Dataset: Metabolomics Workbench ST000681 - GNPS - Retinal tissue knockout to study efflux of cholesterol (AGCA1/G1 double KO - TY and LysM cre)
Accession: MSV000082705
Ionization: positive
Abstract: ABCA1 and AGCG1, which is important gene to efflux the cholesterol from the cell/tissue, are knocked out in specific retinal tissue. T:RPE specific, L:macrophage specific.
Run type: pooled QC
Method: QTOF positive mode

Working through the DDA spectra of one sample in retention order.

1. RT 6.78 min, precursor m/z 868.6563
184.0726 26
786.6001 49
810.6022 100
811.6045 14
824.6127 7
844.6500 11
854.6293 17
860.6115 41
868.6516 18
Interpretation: No annotation.

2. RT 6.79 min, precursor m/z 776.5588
184.0728 100 C5H15NO4P+
185.0769 21
186.0767 9
361.2701 11 C23H37O3+
387.2868 65 C25H39O3+
390.2776 31
416.2921 8
510.3012 4 C27H45NO6P+
635.5410 33 C43H71O3+ loss of C2H8NO4P
718.5652 6
Interpretation: Composition C45H79NO7P+; not identified further. Class: Glycerophospholipids. Estimated probability 0.99.

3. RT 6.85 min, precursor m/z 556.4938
257.2115 22 C15H29O3+
264.2690 34 C18H34N+
283.2267 10 C17H31O3+
285.2436 10 C17H33O3+
313.2773 12
339.2894 20 C21H39O3+
520.5092 71
521.4567 100 C33H61O4+ loss of H2O + NH3
538.5206 10
556.4937 28 C33H66NO5+ precursor
Interpretation: Composition C33H66NO5+; not identified further. Estimated probability 1.00.

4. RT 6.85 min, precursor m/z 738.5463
257.2112 3 C15H29O3+
339.2899 4 C21H39O3+
361.2742 35 C23H37O3+
378.2781 21
484.2831 3 C25H43NO6P+
520.5065 5 C34H66NO2+
521.4568 25 C33H61O4+
556.4883 6
597.5271 11 C40H69O3+ loss of C2H8NO4P
738.5441 100 C42H77NO7P+ precursor
Interpretation: C42H77NO7P+; most likely C42H76NO7P as [M+H]+. No structure assigned. Class: Glycerophospholipids. Estimated probability 0.93.

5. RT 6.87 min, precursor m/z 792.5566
184.0733 8 C5H15NO4P+
185.0771 2
607.5641 2
651.5348 79 C43H71O4+ loss of C2H8NO4P
789.6118 49
792.5609 100 C45H79NO8P+ precursor
Interpretation: Precursor ion composition C45H79NO8P+; no structure assigned.

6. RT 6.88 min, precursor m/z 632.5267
135.1154 8 C10H15+
161.1339 6
173.1313 5 C13H17+
261.2208 13 C18H29O+
317.2444 5 C21H33O2+
335.2574 65 C21H35O3+
337.2754 72
597.4955 52
615.5009 75 C39H67O5+ loss of NH3
632.5239 100 C39H70NO5+ precursor
Interpretation: Composition C39H70NO5+; not identified further. Class: Glycerolipids. Estimated probability 1.00.

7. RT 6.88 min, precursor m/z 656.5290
261.2194 13 C18H29O+
311.2582 9 C19H35O3+
335.2594 68 C21H35O3+
337.2721 100 C21H37O3+
597.4886 54 C39H65O4+ loss of C2H5NO
615.4993 80 C39H67O5+ loss of C2H3N
621.4956 27
632.5285 95
639.4986 25 C41H67O5+ loss of NH3
656.5254 52 C41H70NO5+ precursor
Interpretation: Best ion formula, uncertain: C41H70NO5+.

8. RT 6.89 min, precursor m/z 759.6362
184.0729 82 C5H15NO4P+
185.0758 6
603.5355 100
744.5892 72
Interpretation: SM 38:1;O2, C43H87N2O6P, [M+H]+; sphingomyelin by its class-specific fragments. Only the total of carbons and double bonds is known.

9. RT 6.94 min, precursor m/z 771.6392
184.0732 27 C5H15NO4P+
341.3064 3
627.5359 17
628.5374 1
629.5435 1
630.5461 5
753.6268 1
768.5594 9
769.1686 1
771.6301 100 C44H88N2O6P+ precursor
Interpretation: Fragments are those of a sphingomyelin. Mass fits SM 39:2;O2, C44H87N2O6P, as [M+H]+.

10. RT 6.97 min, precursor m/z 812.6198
124.9992 3 C2H6O4P+
184.0723 40 C5H15NO4P+
184.8558 3
184.9637 2
185.0643 3
185.1673 2
524.3709 3 C26H55NO7P+
528.3442 1
810.0299 10
812.6153 100 C46H87NO8P+ precursor
Interpretation: Level 3: PC 38:3 | C46H86NO8P | [M+H]+.

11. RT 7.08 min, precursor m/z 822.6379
184.0729 17 C5H15NO4P+
185.0757 1
639.5347 1
762.6043 11
763.5279 2
763.6035 1 C46H84O6P+ loss of C2H5NO
764.6091 12
820.0150 1
820.6278 10
822.6344 100
Interpretation: Level 3: PC O-40:5 | C48H88NO7P | [M+H]+.

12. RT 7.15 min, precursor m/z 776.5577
184.0726 4 C5H15NO4P+
337.2733 10 C21H37O3+
385.2752 33
392.2934 16
574.5189 15 C37H68NO3+
623.4996 2
635.5380 9 C43H71O3+ loss of C2H8NO4P
641.5133 5
658.5391 13
776.5641 100 C45H79NO7P+ precursor
Interpretation: Composition C45H79NO7P+; not identified further. Class: Glycerophospholipids. Estimated probability 1.00.

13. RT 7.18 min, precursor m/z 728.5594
253.2509 2
337.2738 5 C21H37O3+
339.2887 3
392.2915 3
579.5356 100 C37H71O4+ loss of C4H8NO3P
587.5336 3
720.5545 12
728.5592 21 C41H79NO7P+ precursor
Interpretation: Composition C41H79NO7P+; not identified further. Estimated probability 0.99.

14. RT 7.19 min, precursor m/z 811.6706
125.0004 2 C2H6O4P+
184.0737 42 C5H15NO4P+
184.9624 2
752.5318 3
793.6605 10 C47H90N2O5P+ loss of H2O
796.6263 2
807.6375 4
809.0861 6
809.6406 2
811.6689 100 C47H92N2O6P+ precursor
Interpretation: Fragments are those of a sphingomyelin. Mass fits SM 42:3;O2, C47H91N2O6P, as [M+H]+.

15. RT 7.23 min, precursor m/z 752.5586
203.1793 3 C15H23+
269.2270 3 C20H29+
294.3165 3 C20H40N+
307.3002 4 C21H39O+
361.2742 67 C23H37O3+
392.2932 47
484.2831 8 C25H43NO6P+
611.5408 29 C41H71O3+ loss of C2H8NO4P
734.5499 4 C43H77NO6P+ loss of H2O
752.5591 100 C43H79NO7P+ precursor
Interpretation: Composition C43H79NO7P+; not identified further. Class: Glycerophospholipids. Estimated probability 0.99.

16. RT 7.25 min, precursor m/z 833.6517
184.0737 1
650.5861 14
774.5790 28 C44H82NNaO6P+ loss of C3H9N
830.9968 1
833.6515 100 C47H91N2NaO6P+ precursor
Interpretation: [M+Na]+ of SM 42:3;O2, C47H91N2O6P. Estimated probability 1.00.

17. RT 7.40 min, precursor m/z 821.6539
223.0524 1
271.2062 1
279.1147 2
335.1781 1
605.3167 14
638.5854 10
762.5782 19 C43H82NNaO6P+ loss of C3H9N
763.6011 1
819.0311 1
821.6505 100 C46H91N2NaO6P+ precursor
Interpretation: C46H91N2NaO6P+; most likely C46H91N2O6P as [M+Na]+. No structure assigned. Class: Sphingolipids. Estimated probability 0.98.

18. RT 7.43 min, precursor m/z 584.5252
285.2421 11 C17H33O3+
311.2586 11 C19H35O3+
313.2744 13 C19H37O3+
339.2898 11 C21H39O3+
549.4880 100 C35H65O4+ loss of H2O + NH3
567.4971 4
584.5256 19 C35H70NO5+ precursor
Interpretation: C35H70NO5+; most likely C35H66O5 as [M+NH4]+. No structure assigned. Class: Glycerolipids. Estimated probability 1.00.

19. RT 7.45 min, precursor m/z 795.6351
184.0729 1
549.4877 3
612.5695 12
624.5262 1
624.6033 2
736.5596 24 C41H80NNaO6P+ loss of C3H9N
793.0979 1
795.6322 100 C44H89N2NaO6P+ precursor
Interpretation: C44H89N2NaO6P+; most likely C44H89N2O6P as [M+Na]+. No structure assigned. Class: Sphingolipids. Estimated probability 0.95.

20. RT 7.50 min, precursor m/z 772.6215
184.0727 34 C5H15NO4P+
311.2563 2
313.2739 2 C19H37O3+
337.2745 2
339.2896 2 C21H39O3+
575.5022 14 C37H67O4+ loss of C7H20NO3P
610.5404 6
631.5616 6
748.6223 54
772.6207 100 C44H87NO7P+ precursor
Interpretation: Level 3: PC O-36:2 | C44H86NO7P | [M+H]+.

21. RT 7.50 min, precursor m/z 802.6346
184.0736 90 C5H15NO4P+
185.0764 5
186.0776 3
781.6572 5
799.6722 100
Interpretation: PC 37:1, C45H88NO8P, [M+H]+; phosphatidylcholine by its class-specific fragments. Sum composition; the individual chains are not resolved.

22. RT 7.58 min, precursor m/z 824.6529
125.0000 3
184.0728 100 C5H15NO4P+
769.6584 5
787.6726 54
813.6774 9
824.6507 44 C48H91NO7P+ precursor
Interpretation: Level 3: PC O-40:4 | C48H90NO7P | [M+H]+. Sum composition; the individual chains are not resolved.

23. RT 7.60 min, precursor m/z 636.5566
263.2357 4 C18H31O+
337.2744 69 C21H37O3+
339.2904 79 C21H39O3+
575.5058 54 C37H67O4+ loss of C2H7NO
601.5202 100 C39H69O4+ loss of H2O + NH3
619.5318 32 C39H71O5+ loss of NH3
636.5577 100 C39H74NO5+ precursor
Interpretation: diacylglycerol; DG 18:1_18:2; C39H70O5; [M+NH4]+. Chain lengths come from the fragments; sn-positions and double-bond positions are open.

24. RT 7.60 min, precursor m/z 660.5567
287.2360 9 C20H31O+
337.2755 54
339.2903 100 C21H39O3+
575.5038 17 C37H67O4+ loss of C4H7NO
601.5223 93 C39H69O4+ loss of C2H5NO
619.5286 23 C39H71O5+ loss of C2H3N
625.5190 34 C41H69O4+ loss of H2O + NH3
636.5570 58
643.5325 28 C41H71O5+ loss of NH3
660.5578 42 C41H74NO5+ precursor
Interpretation: Composition C41H74NO5+; not identified further. Class: Glycerolipids. Estimated probability 1.00.

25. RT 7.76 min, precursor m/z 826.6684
184.0732 15 C5H15NO4P+
628.6035 1 C42H78NO2+ loss of C6H15O5P
646.6118 1 C42H80NO3+ loss of C6H13O4P
765.5960 1
776.5955 1
808.6681 3
813.6873 2
814.6907 1
824.6601 17
826.6691 100 C48H93NO7P+ precursor
Interpretation: Level 3: PC O-40:3 | C48H92NO7P | [M+H]+.

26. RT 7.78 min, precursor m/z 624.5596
301.1410 17
325.2751 15 C20H37O3+
327.2900 15 C20H39O3+
337.2739 12 C21H37O3+
339.2897 18 C21H39O3+
366.2615 7
478.3903 10
589.5196 100 C38H69O4+ loss of H2O + NH3
607.5247 4 C38H71O5+ loss of NH3
624.5586 32 C38H74NO5+ precursor
Interpretation: Best ion formula, uncertain: C38H74NO5+.

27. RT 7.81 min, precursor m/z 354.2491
59.0518 90
87.0450 45 C4H7O2+
88.1152 16
103.0760 14 C5H11O2+
117.0872 16
175.1346 44
203.1273 35
233.1737 11 C12H25O4+ loss of C4H11NO3
309.2263 20 C15H33O6+ loss of CH3NO
337.2238 100 C16H33O7+ loss of NH3
Interpretation: Composition C16H36NO7+; not identified further. Estimated probability 0.99.

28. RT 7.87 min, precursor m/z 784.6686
264.2681 23 C18H34N+
301.1389 5
586.5896 13 C40H76NO+ loss of C6H14O7
604.6027 46 C40H78NO2+ loss of C6H12O6
622.6117 8 C40H80NO3+ loss of C6H10O5
627.5332 10
645.5456 4
662.5740 6
766.6558 100 C46H88NO7+ loss of H2O
784.6646 67 C46H90NO8+ precursor
Interpretation: Composition C46H90NO8+; not identified further. Class: Sphingolipids. Estimated probability 1.00.

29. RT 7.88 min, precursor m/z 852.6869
184.0732 15 C5H15NO4P+
604.6039 1
666.6182 3 C45H80NO2+ loss of C5H15O5P
766.6590 3
784.6676 2
790.6079 7 C47H85NO6P+ loss of C3H10O
815.6993 27
823.6680 1
849.6799 29
852.6841 100 C50H95NO7P+ precursor
Interpretation: [M+H]+ of PC O-42:4, C50H94NO7P (rule-based lipid annotation). Only the total of carbons and double bonds is known.

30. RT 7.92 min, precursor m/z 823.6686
577.5217 2
612.5984 1
630.6249 2
640.6014 15
764.5948 35 C43H84NNaO6P+ loss of C3H9N
792.6765 4
810.6333 7
821.0449 2
823.6682 100 C46H93N2NaO6P+ precursor
Interpretation: [M+Na]+ of SM 41:1;O2, C46H93N2O6P. Estimated probability 0.92.
